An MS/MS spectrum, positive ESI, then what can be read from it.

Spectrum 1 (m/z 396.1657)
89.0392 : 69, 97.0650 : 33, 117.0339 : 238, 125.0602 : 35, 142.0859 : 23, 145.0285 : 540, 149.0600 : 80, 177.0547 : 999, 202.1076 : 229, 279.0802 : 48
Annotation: Likely formula C19H25NO8 ([M+H]+, ion C19H26NO8+). Likely class: Cinnamic acids and derivatives. Energy setting: 27.5.
Peak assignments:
- 89.0392: C7H5+
- 117.0339: C8H5O+
- 145.0285: C9H5O2+
- 149.0600: C9H9O2+
- 177.0547: C10H9O3+
- 202.1076: C9H16NO4+
Structure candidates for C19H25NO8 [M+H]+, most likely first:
- COc1cc(C=CC(=O)O)ccc1OC(=O)CCNC(=O)C(O)C(C)(C)CO (in silico): 0.07
- COc1cc(C=CC(=O)OCC(C)(C)C(O)C(=O)NCCC(=O)O)ccc1O (in silico): 0.03
- not listed: 0.90

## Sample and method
Species named by the depositors: Robinia pseudoacacia
Acquired on: Q Exactive
Title: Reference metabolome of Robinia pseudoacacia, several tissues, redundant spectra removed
